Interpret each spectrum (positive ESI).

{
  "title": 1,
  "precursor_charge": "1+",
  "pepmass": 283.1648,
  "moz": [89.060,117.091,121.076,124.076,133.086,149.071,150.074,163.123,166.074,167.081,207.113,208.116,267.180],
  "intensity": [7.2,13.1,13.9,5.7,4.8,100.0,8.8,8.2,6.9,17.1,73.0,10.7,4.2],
  "annotation": ["","C6H13O2+","C7H9N2+","C7H10NO+","","C8H9N2O+","","C10H15N2+","","C8H11N2O2+","C11H15N2O2+ (C3H8O2 lost)","",""]
}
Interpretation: Ion C14H23N2O4+, likely [M+H]+ of C14H22N2O4; structure open. Likely class: Benzene and substituted derivatives. Confidence 0.99. tR 130 s.

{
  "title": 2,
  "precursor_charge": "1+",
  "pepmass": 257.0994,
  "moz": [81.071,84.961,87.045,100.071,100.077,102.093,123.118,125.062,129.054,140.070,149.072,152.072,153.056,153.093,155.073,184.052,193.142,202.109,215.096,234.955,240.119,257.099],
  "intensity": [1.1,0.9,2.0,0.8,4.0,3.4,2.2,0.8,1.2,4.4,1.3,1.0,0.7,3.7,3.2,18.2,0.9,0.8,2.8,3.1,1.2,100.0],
  "annotation": ["C6H9+","","C4H7O2+","","","","","C7H9O2+","","","","","C8H9O3+","C9H13O2+","","","","","","","","C10H18NaO6+ (precursor)"]
}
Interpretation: Ion C10H18NaO6+, likely [M+Na]+ of C10H18O6; structure open. This ion alone may not settle the call. Confidence 0.93. tR 130 s.

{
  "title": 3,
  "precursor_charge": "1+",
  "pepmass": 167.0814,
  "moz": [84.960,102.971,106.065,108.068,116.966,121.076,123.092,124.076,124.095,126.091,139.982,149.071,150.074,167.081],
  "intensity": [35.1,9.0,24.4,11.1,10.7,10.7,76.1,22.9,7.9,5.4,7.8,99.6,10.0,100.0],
  "annotation": ["","","C7H8N+ (CH3NO2 lost)","","","C7H9N2+ (CH2O2 lost)","C7H11N2+ (CO2 lost)","C7H10NO+ (HNCO lost)","","","","C8H9N2O+ (H2O lost)","","C8H11N2O2+ (precursor)"]
}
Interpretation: Ion C8H11N2O2+, likely [M+H]+ of C8H10N2O2; structure open. Confidence 0.98. tR 131 s.

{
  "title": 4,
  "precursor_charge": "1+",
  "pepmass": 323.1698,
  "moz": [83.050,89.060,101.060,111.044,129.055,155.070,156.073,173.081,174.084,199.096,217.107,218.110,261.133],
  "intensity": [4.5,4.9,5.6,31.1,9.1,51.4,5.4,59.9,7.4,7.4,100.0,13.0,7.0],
  "annotation": ["C5H7O+","C4H9O2+","C5H9O2+","C6H7O2+","C6H9O3+","","","C8H13O4+","","","C10H17O5+","","C12H21O6+ (C2H6O2 lost)"]
}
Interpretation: The ion is C14H27O8+. Likely class: Fatty Acyls. Confidence 0.98. tR 139 s.

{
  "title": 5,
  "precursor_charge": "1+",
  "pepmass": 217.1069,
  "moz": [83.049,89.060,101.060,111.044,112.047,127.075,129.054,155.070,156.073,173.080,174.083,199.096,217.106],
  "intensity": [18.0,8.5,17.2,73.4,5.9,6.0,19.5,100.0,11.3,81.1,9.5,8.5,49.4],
  "annotation": ["C5H7O+","C4H9O2+","C5H9O2+","C6H7O2+","","C7H11O2+ (C3H6O3 lost)","C6H9O3+ (C4H8O2 lost)","","","C8H13O4+ (C2H4O lost)","","C10H15O4+ (H2O lost)","C10H17O5+ (precursor)"]
}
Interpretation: The ion is C10H17O5+. Confidence 0.99. tR 139 s.

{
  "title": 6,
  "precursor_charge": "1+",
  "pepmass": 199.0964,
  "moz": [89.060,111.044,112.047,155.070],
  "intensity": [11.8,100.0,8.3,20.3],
  "annotation": ["C4H9O2+","C6H7O2+ (C4H8O2 lost)","",""]
}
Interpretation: The ion is C10H15O4+. Confidence 1.00. tR 141 s.

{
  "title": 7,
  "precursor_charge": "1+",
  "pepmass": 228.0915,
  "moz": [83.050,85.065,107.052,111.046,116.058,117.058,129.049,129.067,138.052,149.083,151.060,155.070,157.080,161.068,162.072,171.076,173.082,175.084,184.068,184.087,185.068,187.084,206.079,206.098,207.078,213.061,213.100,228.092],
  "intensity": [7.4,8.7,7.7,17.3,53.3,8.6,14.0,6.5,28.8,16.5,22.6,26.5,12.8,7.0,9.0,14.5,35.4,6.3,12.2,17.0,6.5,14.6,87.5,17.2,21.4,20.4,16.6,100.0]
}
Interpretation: Not annotated. tR 142 s.

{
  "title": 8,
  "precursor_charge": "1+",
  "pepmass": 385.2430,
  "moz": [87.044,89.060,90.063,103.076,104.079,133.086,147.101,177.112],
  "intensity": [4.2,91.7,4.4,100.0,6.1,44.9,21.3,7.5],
  "annotation": ["C4H7O2+","C4H9O2+","","C5H11O2+","","","C7H15O3+","C8H17O4+"]
}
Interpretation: The ion is C17H37O9+. Likely class: Organooxygen compounds. Confidence 1.00. tR 143 s.

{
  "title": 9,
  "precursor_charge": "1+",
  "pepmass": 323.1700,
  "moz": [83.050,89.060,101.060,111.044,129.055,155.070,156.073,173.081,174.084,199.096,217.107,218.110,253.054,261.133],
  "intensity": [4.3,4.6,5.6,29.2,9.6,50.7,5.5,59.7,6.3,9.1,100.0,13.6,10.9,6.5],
  "annotation": ["C5H7O+","C4H9O2+","C5H9O2+","C6H7O2+","C6H9O3+","","","C8H13O4+","","","C10H17O5+","","","C12H21O6+ (C2H6O2 lost)"]
}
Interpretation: The ion is C14H27O8+. Likely class: Fatty Acyls. Confidence 0.98. tR 144 s.

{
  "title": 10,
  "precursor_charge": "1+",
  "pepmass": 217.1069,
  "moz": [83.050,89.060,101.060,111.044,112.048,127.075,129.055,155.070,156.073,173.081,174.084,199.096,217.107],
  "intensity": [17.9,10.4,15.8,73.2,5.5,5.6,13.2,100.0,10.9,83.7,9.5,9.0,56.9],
  "annotation": ["C5H7O+","C4H9O2+","C5H9O2+","C6H7O2+","","C7H11O2+ (C3H6O3 lost)","C6H9O3+ (C4H8O2 lost)","","","C8H13O4+ (C2H4O lost)","","C10H15O4+ (H2O lost)","C10H17O5+ (precursor)"]
}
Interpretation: The ion is C10H17O5+. Confidence 0.99. tR 144 s.

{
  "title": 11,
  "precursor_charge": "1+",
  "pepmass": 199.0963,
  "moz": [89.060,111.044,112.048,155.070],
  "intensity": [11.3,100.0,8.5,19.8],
  "annotation": ["C4H9O2+","C6H7O2+ (C4H8O2 lost)","",""]
}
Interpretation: The ion is C10H15O4+. Confidence 1.00. tR 146 s.

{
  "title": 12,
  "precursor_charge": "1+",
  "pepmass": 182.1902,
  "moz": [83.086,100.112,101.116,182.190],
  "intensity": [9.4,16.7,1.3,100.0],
  "annotation": ["C6H11+ (C6H13N lost)","C6H14N+ (C6H10 lost)","","C12H24N+ (precursor)"]
}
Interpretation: The ion is C12H24N+. Likely class: Organonitrogen compounds. Confidence 1.00. tR 148 s.

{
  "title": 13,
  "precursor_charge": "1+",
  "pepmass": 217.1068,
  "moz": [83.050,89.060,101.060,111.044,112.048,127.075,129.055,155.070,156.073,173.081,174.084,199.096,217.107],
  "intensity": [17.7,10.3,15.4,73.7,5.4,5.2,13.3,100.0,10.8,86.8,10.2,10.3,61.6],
  "annotation": ["C5H7O+","C4H9O2+","C5H9O2+","C6H7O2+","","C7H11O2+ (C3H6O3 lost)","C6H9O3+ (C4H8O2 lost)","","","C8H13O4+ (C2H4O lost)","","C10H15O4+ (H2O lost)","C10H17O5+ (precursor)"]
}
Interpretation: The ion is C10H17O5+. Confidence 0.99. tR 150 s.

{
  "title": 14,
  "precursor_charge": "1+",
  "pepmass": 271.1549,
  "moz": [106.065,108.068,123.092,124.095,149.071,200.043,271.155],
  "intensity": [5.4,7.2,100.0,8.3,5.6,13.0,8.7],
  "annotation": ["C7H8N+","","C7H11N2+","","C8H9N2O+","","C15H19N4O+ (precursor)"]
}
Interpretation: Ion C15H19N4O+, likely [M+H]+ of C15H18N4O; structure open. Likely class: Benzene and substituted derivatives. Confidence 0.93. tR 150 s.
Possible structures for C15H18N4O [M+H]+ (probability): 1,3-bis(5-amino-2-methylphenyl)urea, Cc1ccc(N)cc1NC(=O)Nc1cc(N)ccc1C: 0.18 | 1,3-bis(3-amino-4-methylphenyl)urea, Cc1ccc(NC(=O)Nc2ccc(C)c(N)c2)cc1N: 0.18 | 1,3-bis(3-amino-2-methylphenyl)urea, Cc1c(N)cccc1NC(=O)Nc1cccc(N)c1C: 0.06 | 1-(3-amino-4-methylphenyl)-3-(5-amino-2-methylphenyl)urea, Cc1ccc(NC(=O)Nc2cc(N)ccc2C)cc1N: 0.04 | not listed: 0.54

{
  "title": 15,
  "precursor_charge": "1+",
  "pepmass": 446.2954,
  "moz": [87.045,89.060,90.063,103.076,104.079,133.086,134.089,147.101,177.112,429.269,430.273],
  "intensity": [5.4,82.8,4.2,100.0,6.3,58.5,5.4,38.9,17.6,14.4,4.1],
  "annotation": ["C4H7O2+","C4H9O2+","","C5H11O2+","","","","C7H15O3+","C8H17O4+","C19H41O10+ (NH3 lost)",""]
}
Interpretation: Ion C19H44NO10+, likely [M+NH4]+ of C19H40O10; structure open. Likely class: Organooxygen compounds. Confidence 0.99. tR 151 s.
Possible structures for C19H40O10 [M+NH4]+ (probability): nonaethylene glycol monomethyl ether, COCCOCCOCCOCCOCCOCCOCCOCCOCCO: 0.50 | not listed: 0.50

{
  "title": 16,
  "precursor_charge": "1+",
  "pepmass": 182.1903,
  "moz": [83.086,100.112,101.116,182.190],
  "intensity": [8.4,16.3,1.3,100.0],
  "annotation": ["C6H11+ (C6H13N lost)","C6H14N+ (C6H10 lost)","","C12H24N+ (precursor)"]
}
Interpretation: The ion is C12H24N+. Likely class: Organonitrogen compounds. Confidence 1.00. tR 153 s.

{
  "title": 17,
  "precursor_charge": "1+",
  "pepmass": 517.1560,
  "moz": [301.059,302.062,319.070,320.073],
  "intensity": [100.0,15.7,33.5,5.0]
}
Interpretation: Not annotated. tR 155 s.

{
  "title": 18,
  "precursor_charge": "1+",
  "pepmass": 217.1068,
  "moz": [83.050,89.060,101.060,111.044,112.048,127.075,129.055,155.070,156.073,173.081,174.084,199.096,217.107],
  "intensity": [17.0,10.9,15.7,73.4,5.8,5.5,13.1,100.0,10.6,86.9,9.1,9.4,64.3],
  "annotation": ["C5H7O+","C4H9O2+","C5H9O2+","C6H7O2+","","C7H11O2+ (C3H6O3 lost)","C6H9O3+ (C4H8O2 lost)","","","C8H13O4+ (C2H4O lost)","","C10H15O4+ (H2O lost)","C10H17O5+ (precursor)"]
}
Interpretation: The ion is C10H17O5+. May be an in-source fragment. Confidence 0.99. tR 155 s.

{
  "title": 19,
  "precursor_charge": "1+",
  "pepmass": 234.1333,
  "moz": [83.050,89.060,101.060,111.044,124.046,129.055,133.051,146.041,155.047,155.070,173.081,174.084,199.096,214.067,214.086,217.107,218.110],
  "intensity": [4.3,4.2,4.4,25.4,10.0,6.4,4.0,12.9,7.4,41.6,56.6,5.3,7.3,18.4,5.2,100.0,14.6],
  "annotation": ["C5H7O+","C4H9O2+","C5H9O2+","C6H7O2+","","C6H9O3+","C5H9O4+","","","","C8H13O4+ (C2H7NO lost)","","C10H15O4+ (H2O + NH3 lost)","","","C10H17O5+ (NH3 lost)",""]
}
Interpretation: The ion is C10H20NO5+. Confidence 1.00. tR 156 s.

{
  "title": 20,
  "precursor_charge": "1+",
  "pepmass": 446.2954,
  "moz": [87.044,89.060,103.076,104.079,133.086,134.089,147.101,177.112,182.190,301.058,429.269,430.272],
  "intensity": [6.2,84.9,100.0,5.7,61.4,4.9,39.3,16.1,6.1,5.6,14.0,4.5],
  "annotation": ["C4H7O2+","C4H9O2+","C5H11O2+","","","","C7H15O3+","C8H17O4+","C12H24N+","","C19H41O10+ (NH3 lost)",""]
}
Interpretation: Ion C19H44NO10+, likely [M+NH4]+ of C19H40O10; structure open. Likely class: Organooxygen compounds. Confidence 1.00. tR 157 s.
Possible structures for C19H40O10 [M+NH4]+ (probability): nonaethylene glycol monomethyl ether, COCCOCCOCCOCCOCCOCCOCCOCCOCCO: 0.50 | not listed: 0.50

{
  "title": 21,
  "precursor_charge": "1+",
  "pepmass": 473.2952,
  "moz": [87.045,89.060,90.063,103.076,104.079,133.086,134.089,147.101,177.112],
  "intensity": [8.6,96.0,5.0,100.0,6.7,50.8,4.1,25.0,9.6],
  "annotation": ["C4H7O2+","C4H9O2+","","C5H11O2+","","","","C7H15O3+","C8H17O4+"]
}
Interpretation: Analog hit: undecaethylene glycol | OCCOCCOCCOCCOCCOCCOCCOCCOCCOCCOCCO | [M+H]+ | delta -30.0106 | -CH2O. (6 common, 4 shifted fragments) That gives C21H44O11 ([M+H]+). The formula is firmer than the structure. tR 158 s.

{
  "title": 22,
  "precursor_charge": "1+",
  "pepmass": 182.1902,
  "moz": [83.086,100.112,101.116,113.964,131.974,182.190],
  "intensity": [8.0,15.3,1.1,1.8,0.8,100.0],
  "annotation": ["C6H11+ (C6H13N lost)","C6H14N+ (C6H10 lost)","","","","C12H24N+ (precursor)"]
}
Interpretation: The ion is C12H24N+. Confidence 1.00. tR 159 s.

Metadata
Organism: Homo sapiens
Acquired on: Q Exactive
Study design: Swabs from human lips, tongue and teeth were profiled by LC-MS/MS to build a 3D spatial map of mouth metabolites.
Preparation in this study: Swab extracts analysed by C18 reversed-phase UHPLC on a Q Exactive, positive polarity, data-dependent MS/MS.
Method: C18 RP-UHPLC, Q Exactive, positive mode
Material: mouth swab
Dataset: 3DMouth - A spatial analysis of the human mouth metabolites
